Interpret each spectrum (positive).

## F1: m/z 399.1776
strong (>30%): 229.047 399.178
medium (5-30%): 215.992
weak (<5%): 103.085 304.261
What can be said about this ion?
Composition C21H28NaO6+; not identified further. RT 387 s.
Candidates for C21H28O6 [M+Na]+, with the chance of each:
- CCCCOC(=O)CCC(C)=CCc1c(O)c2c(c(C)c1OC)COC2=O, p=8%
- COc1c(C)c2c(c(O)c1CC=C(C)CCC(=O)OCC(C)C)C(=O)OC2, p=6%
- COC(=O)C(C)CCCC(C)=CCc1c(O)c2c(c(C)c1OC)COC2=O, p=6%
- something else, p=80%

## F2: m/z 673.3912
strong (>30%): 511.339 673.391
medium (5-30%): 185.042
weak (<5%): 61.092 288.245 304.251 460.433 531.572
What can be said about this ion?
Peaks explained: 511.339 C30H48NaO5+, 185.042 C6H10NaO5+. Likely formula C36H58O10 ([M+Na]+, ion C36H58NaO10+). RT 311 s.
Candidates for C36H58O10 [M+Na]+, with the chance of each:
- Pedunculoside, CC1CCC2(C(=O)OC3OC(CO)C(O)C(O)C3O)CCC3(C)C(=CCC4C5(C)CCC(O)C(C)(CO)C5CCC43C)C2C1(C)O, p=7%
- CC1C(CO)CCC2(C(=O)OC3OC(CO)C(O)C(O)C3O)CCC3(C)C(=CCC4C5(C)CC(O)C(O)C(C)(C)C5CCC43C)C12, p=4%
- Rosamultin, CC1CCC2(C(=O)OC3OC(CO)C(O)C(O)C3O)CCC3(C)C(=CCC4C5(C)CC(O)C(O)C(C)(C)C5CCC43C)C2C1(C)O, p=3%
- something else, p=86%

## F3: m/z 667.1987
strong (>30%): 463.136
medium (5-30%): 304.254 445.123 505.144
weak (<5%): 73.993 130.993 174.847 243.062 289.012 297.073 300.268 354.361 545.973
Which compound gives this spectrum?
Not annotated. RT 331 s.

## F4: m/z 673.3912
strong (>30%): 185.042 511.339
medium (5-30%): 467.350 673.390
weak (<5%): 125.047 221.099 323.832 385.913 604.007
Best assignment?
Main product ions: 511.339 C30H48NaO5+, 467.350 C29H48NaO3+, 185.042 C6H10NaO5+. Likely formula C36H58O10 ([M+Na]+, ion C36H58NaO10+). RT 307 s.
Candidates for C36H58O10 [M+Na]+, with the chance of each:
- Pedunculoside, CC1CCC2(C(=O)OC3OC(CO)C(O)C(O)C3O)CCC3(C)C(=CCC4C5(C)CCC(O)C(C)(CO)C5CCC43C)C2C1(C)O, p=7%
- CC1C(CO)CCC2(C(=O)OC3OC(CO)C(O)C(O)C3O)CCC3(C)C(=CCC4C5(C)CC(O)C(O)C(C)(C)C5CCC43C)C12, p=4%
- Rosamultin, CC1CCC2(C(=O)OC3OC(CO)C(O)C(O)C3O)CCC3(C)C(=CCC4C5(C)CC(O)C(O)C(C)(C)C5CCC43C)C2C1(C)O, p=3%
- something else, p=86%

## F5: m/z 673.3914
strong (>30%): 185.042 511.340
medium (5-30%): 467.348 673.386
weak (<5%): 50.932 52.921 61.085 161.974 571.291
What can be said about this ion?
Assigned ions: 511.340 C30H48NaO5+, 467.348 C29H48NaO3+, 185.042 C6H10NaO5+. Likely formula C36H58O10 ([M+Na]+, ion C36H58NaO10+). Likely class: Prenol lipids. RT 295 s.
Candidates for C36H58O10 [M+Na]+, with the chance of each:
- Pedunculoside, CC1CCC2(C(=O)OC3OC(CO)C(O)C(O)C3O)CCC3(C)C(=CCC4C5(C)CCC(O)C(C)(CO)C5CCC43C)C2C1(C)O, p=7%
- CC1C(CO)CCC2(C(=O)OC3OC(CO)C(O)C(O)C3O)CCC3(C)C(=CCC4C5(C)CC(O)C(O)C(C)(C)C5CCC43C)C12, p=4%
- Rosamultin, CC1CCC2(C(=O)OC3OC(CO)C(O)C(O)C3O)CCC3(C)C(=CCC4C5(C)CC(O)C(O)C(C)(C)C5CCC43C)C2C1(C)O, p=3%
- something else, p=86%

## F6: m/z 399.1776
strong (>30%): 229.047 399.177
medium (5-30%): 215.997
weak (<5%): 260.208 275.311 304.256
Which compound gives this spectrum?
Composition C21H28NaO6+; not identified further. Likely class: Isocoumarans. RT 386 s.
Candidates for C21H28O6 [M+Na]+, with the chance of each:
- CCCCOC(=O)CCC(C)=CCc1c(O)c2c(c(C)c1OC)COC2=O, p=8%
- COc1c(C)c2c(c(O)c1CC=C(C)CCC(=O)OCC(C)C)C(=O)OC2, p=6%
- COC(=O)C(C)CCCC(C)=CCc1c(O)c2c(c(C)c1OC)COC2=O, p=6%
- something else, p=80%

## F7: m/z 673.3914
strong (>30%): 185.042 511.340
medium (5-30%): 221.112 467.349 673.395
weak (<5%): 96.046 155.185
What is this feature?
Likely formula C36H58O10 ([M+Na]+, ion C36H58NaO10+). Likely class: Prenol lipids. RT 297 s.
Candidates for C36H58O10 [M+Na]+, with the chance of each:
- Pedunculoside, CC1CCC2(C(=O)OC3OC(CO)C(O)C(O)C3O)CCC3(C)C(=CCC4C5(C)CCC(O)C(C)(CO)C5CCC43C)C2C1(C)O, p=7%
- CC1C(CO)CCC2(C(=O)OC3OC(CO)C(O)C(O)C3O)CCC3(C)C(=CCC4C5(C)CC(O)C(O)C(C)(C)C5CCC43C)C12, p=4%
- Rosamultin, CC1CCC2(C(=O)OC3OC(CO)C(O)C(O)C3O)CCC3(C)C(=CCC4C5(C)CC(O)C(O)C(C)(C)C5CCC43C)C2C1(C)O, p=3%
- something else, p=86%

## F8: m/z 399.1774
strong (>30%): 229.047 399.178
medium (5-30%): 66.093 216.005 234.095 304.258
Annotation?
Composition C21H28NaO6+; not identified further. Likely class: Isocoumarans. RT 406 s.
Candidates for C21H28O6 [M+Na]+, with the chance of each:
- CCCCOC(=O)CCC(C)=CCc1c(O)c2c(c(C)c1OC)COC2=O, p=8%
- COC(=O)C(C)CCCC(C)=CCc1c(O)c2c(c(C)c1OC)COC2=O, p=6%
- COc1c(C)c2c(c(O)c1CC=C(C)CCC(=O)OCC(C)C)C(=O)OC2, p=5%
- something else, p=81%

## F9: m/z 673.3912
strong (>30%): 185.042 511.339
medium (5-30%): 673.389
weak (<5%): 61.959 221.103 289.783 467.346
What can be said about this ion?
Assigned ions: 511.339 C30H48NaO5+, 185.042 C6H10NaO5+. Likely formula C36H58O10 ([M+Na]+, ion C36H58NaO10+). RT 305 s.
Candidates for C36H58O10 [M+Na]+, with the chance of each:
- Pedunculoside, CC1CCC2(C(=O)OC3OC(CO)C(O)C(O)C3O)CCC3(C)C(=CCC4C5(C)CCC(O)C(C)(CO)C5CCC43C)C2C1(C)O, p=7%
- CC1C(CO)CCC2(C(=O)OC3OC(CO)C(O)C(O)C3O)CCC3(C)C(=CCC4C5(C)CC(O)C(O)C(C)(C)C5CCC43C)C12, p=4%
- Rosamultin, CC1CCC2(C(=O)OC3OC(CO)C(O)C(O)C3O)CCC3(C)C(=CCC4C5(C)CC(O)C(O)C(C)(C)C5CCC43C)C2C1(C)O, p=3%
- something else, p=86%

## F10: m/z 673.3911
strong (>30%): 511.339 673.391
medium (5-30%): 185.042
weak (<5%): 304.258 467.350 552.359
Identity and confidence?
Assigned ions: 511.339 C30H48NaO5+, 185.042 C6H10NaO5+. Likely formula C36H58O10 ([M+Na]+, ion C36H58NaO10+). RT 306 s.
Candidates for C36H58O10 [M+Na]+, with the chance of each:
- Pedunculoside, CC1CCC2(C(=O)OC3OC(CO)C(O)C(O)C3O)CCC3(C)C(=CCC4C5(C)CCC(O)C(C)(CO)C5CCC43C)C2C1(C)O, p=7%
- CC1C(CO)CCC2(C(=O)OC3OC(CO)C(O)C(O)C3O)CCC3(C)C(=CCC4C5(C)CC(O)C(O)C(C)(C)C5CCC43C)C12, p=4%
- Rosamultin, CC1CCC2(C(=O)OC3OC(CO)C(O)C(O)C3O)CCC3(C)C(=CCC4C5(C)CC(O)C(O)C(C)(C)C5CCC43C)C2C1(C)O, p=3%
- something else, p=86%

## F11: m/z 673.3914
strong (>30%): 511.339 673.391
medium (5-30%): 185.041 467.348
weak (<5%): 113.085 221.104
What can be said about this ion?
Main product ions: 511.339 C30H48NaO5+, 185.041 C6H10NaO5+. Likely formula C36H58O10 ([M+Na]+, ion C36H58NaO10+). RT 296 s.
Candidates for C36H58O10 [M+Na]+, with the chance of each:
- Pedunculoside, CC1CCC2(C(=O)OC3OC(CO)C(O)C(O)C3O)CCC3(C)C(=CCC4C5(C)CCC(O)C(C)(CO)C5CCC43C)C2C1(C)O, p=7%
- CC1C(CO)CCC2(C(=O)OC3OC(CO)C(O)C(O)C3O)CCC3(C)C(=CCC4C5(C)CC(O)C(O)C(C)(C)C5CCC43C)C12, p=4%
- Rosamultin, CC1CCC2(C(=O)OC3OC(CO)C(O)C(O)C3O)CCC3(C)C(=CCC4C5(C)CC(O)C(O)C(C)(C)C5CCC43C)C2C1(C)O, p=3%
- something else, p=86%

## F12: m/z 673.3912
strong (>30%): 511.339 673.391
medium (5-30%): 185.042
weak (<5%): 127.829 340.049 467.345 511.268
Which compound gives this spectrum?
Fragments: 511.339 C30H48NaO5+, 185.042 C6H10NaO5+. Likely formula C36H58O10 ([M+Na]+, ion C36H58NaO10+). RT 310 s.
Candidates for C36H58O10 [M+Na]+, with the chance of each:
- Pedunculoside, CC1CCC2(C(=O)OC3OC(CO)C(O)C(O)C3O)CCC3(C)C(=CCC4C5(C)CCC(O)C(C)(CO)C5CCC43C)C2C1(C)O, p=7%
- CC1C(CO)CCC2(C(=O)OC3OC(CO)C(O)C(O)C3O)CCC3(C)C(=CCC4C5(C)CC(O)C(O)C(C)(C)C5CCC43C)C12, p=4%
- Rosamultin, CC1CCC2(C(=O)OC3OC(CO)C(O)C(O)C3O)CCC3(C)C(=CCC4C5(C)CC(O)C(O)C(C)(C)C5CCC43C)C2C1(C)O, p=3%
- something else, p=86%

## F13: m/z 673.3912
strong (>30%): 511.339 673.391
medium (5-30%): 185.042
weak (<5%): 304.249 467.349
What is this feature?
Assigned ions: 511.339 C30H48NaO5+, 185.042 C6H10NaO5+. Likely formula C36H58O10 ([M+Na]+, ion C36H58NaO10+). RT 309 s.
Candidates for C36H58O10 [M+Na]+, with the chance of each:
- Pedunculoside, CC1CCC2(C(=O)OC3OC(CO)C(O)C(O)C3O)CCC3(C)C(=CCC4C5(C)CCC(O)C(C)(CO)C5CCC43C)C2C1(C)O, p=7%
- CC1C(CO)CCC2(C(=O)OC3OC(CO)C(O)C(O)C3O)CCC3(C)C(=CCC4C5(C)CC(O)C(O)C(C)(C)C5CCC43C)C12, p=4%
- Rosamultin, CC1CCC2(C(=O)OC3OC(CO)C(O)C(O)C3O)CCC3(C)C(=CCC4C5(C)CC(O)C(O)C(C)(C)C5CCC43C)C2C1(C)O, p=3%
- something else, p=86%

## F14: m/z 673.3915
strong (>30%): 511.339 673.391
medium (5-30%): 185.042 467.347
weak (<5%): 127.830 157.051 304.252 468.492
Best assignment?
Peaks explained: 511.339 C30H48NaO5+, 185.042 C6H10NaO5+. Likely formula C36H58O10 ([M+Na]+, ion C36H58NaO10+). Likely class: Prenol lipids. RT 296 s.
Candidates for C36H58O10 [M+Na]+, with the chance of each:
- Pedunculoside, CC1CCC2(C(=O)OC3OC(CO)C(O)C(O)C3O)CCC3(C)C(=CCC4C5(C)CCC(O)C(C)(CO)C5CCC43C)C2C1(C)O, p=7%
- CC1C(CO)CCC2(C(=O)OC3OC(CO)C(O)C(O)C3O)CCC3(C)C(=CCC4C5(C)CC(O)C(O)C(C)(C)C5CCC43C)C12, p=4%
- Rosamultin, CC1CCC2(C(=O)OC3OC(CO)C(O)C(O)C3O)CCC3(C)C(=CCC4C5(C)CC(O)C(O)C(C)(C)C5CCC43C)C2C1(C)O, p=3%
- something else, p=86%

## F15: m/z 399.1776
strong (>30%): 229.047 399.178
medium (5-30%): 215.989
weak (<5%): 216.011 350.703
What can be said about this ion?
Composition C21H28NaO6+; not identified further. RT 388 s.
Candidates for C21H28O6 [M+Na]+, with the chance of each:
- CCCCOC(=O)CCC(C)=CCc1c(O)c2c(c(C)c1OC)COC2=O, p=8%
- COC(=O)C(C)CCCC(C)=CCc1c(O)c2c(c(C)c1OC)COC2=O, p=6%
- COc1c(C)c2c(c(O)c1CC=C(C)CCC(=O)OCC(C)C)C(=O)OC2, p=5%
- something else, p=81%

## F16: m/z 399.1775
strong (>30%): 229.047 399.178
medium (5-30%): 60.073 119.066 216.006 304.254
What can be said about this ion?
Composition C21H28NaO6+; not identified further. RT 405 s.
Candidates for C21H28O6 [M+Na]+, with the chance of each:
- CCCCOC(=O)CCC(C)=CCc1c(O)c2c(c(C)c1OC)COC2=O, p=8%
- COC(=O)C(C)CCCC(C)=CCc1c(O)c2c(c(C)c1OC)COC2=O, p=6%
- COc1c(C)c2c(c(O)c1CC=C(C)CCC(=O)OCC(C)C)C(=O)OC2, p=5%
- something else, p=81%

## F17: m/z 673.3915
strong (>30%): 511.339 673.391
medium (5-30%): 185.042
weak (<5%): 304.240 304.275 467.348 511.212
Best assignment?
Main product ions: 511.339 C30H48NaO5+, 467.348 C29H48NaO3+, 185.042 C6H10NaO5+. Likely formula C36H58O10 ([M+Na]+, ion C36H58NaO10+). RT 305 s.
Candidates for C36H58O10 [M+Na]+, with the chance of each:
- Pedunculoside, CC1CCC2(C(=O)OC3OC(CO)C(O)C(O)C3O)CCC3(C)C(=CCC4C5(C)CCC(O)C(C)(CO)C5CCC43C)C2C1(C)O, p=7%
- CC1C(CO)CCC2(C(=O)OC3OC(CO)C(O)C(O)C3O)CCC3(C)C(=CCC4C5(C)CC(O)C(O)C(C)(C)C5CCC43C)C12, p=4%
- Rosamultin, CC1CCC2(C(=O)OC3OC(CO)C(O)C(O)C3O)CCC3(C)C(=CCC4C5(C)CC(O)C(O)C(C)(C)C5CCC43C)C2C1(C)O, p=3%
- something else, p=86%

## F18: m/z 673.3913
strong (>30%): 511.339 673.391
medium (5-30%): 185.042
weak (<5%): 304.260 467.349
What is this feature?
Main product ions: 511.339 C30H48NaO5+, 185.042 C6H10NaO5+. Likely formula C36H58O10 ([M+Na]+, ion C36H58NaO10+). RT 307 s.
Candidates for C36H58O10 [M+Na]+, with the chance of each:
- Pedunculoside, CC1CCC2(C(=O)OC3OC(CO)C(O)C(O)C3O)CCC3(C)C(=CCC4C5(C)CCC(O)C(C)(CO)C5CCC43C)C2C1(C)O, p=7%
- CC1C(CO)CCC2(C(=O)OC3OC(CO)C(O)C(O)C3O)CCC3(C)C(=CCC4C5(C)CC(O)C(O)C(C)(C)C5CCC43C)C12, p=4%
- Rosamultin, CC1CCC2(C(=O)OC3OC(CO)C(O)C(O)C3O)CCC3(C)C(=CCC4C5(C)CC(O)C(O)C(C)(C)C5CCC43C)C2C1(C)O, p=3%
- something else, p=86%

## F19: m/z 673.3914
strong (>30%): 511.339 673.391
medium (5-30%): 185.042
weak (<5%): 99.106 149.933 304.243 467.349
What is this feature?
Peaks explained: 511.339 C30H48NaO5+, 185.042 C6H10NaO5+. Likely formula C36H58O10 ([M+Na]+, ion C36H58NaO10+). RT 297 s.
Candidates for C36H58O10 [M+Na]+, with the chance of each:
- Pedunculoside, CC1CCC2(C(=O)OC3OC(CO)C(O)C(O)C3O)CCC3(C)C(=CCC4C5(C)CCC(O)C(C)(CO)C5CCC43C)C2C1(C)O, p=7%
- CC1C(CO)CCC2(C(=O)OC3OC(CO)C(O)C(O)C3O)CCC3(C)C(=CCC4C5(C)CC(O)C(O)C(C)(C)C5CCC43C)C12, p=4%
- Rosamultin, CC1CCC2(C(=O)OC3OC(CO)C(O)C(O)C3O)CCC3(C)C(=CCC4C5(C)CC(O)C(O)C(C)(C)C5CCC43C)C2C1(C)O, p=3%
- something else, p=86%

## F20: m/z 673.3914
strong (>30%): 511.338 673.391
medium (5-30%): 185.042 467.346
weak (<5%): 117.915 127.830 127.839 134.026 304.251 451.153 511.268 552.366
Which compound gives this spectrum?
Main product ions: 511.338 C30H48NaO5+, 185.042 C6H10NaO5+. Likely formula C36H58O10 ([M+Na]+, ion C36H58NaO10+). RT 294 s.
Candidates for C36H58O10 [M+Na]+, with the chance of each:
- Pedunculoside, CC1CCC2(C(=O)OC3OC(CO)C(O)C(O)C3O)CCC3(C)C(=CCC4C5(C)CCC(O)C(C)(CO)C5CCC43C)C2C1(C)O, p=7%
- CC1C(CO)CCC2(C(=O)OC3OC(CO)C(O)C(O)C3O)CCC3(C)C(=CCC4C5(C)CC(O)C(O)C(C)(C)C5CCC43C)C12, p=4%
- Rosamultin, CC1CCC2(C(=O)OC3OC(CO)C(O)C(O)C3O)CCC3(C)C(=CCC4C5(C)CC(O)C(O)C(C)(C)C5CCC43C)C2C1(C)O, p=3%
- something else, p=86%

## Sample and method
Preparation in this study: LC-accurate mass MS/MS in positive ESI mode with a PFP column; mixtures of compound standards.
Sample: material: mixture of reference compounds (metabolites and exposome chemicals); run type: standard; method: positive ESI, PFP column
Data set: 2022 CASMI Contest - Raw Data
Keywords: CASMI Metabolomics
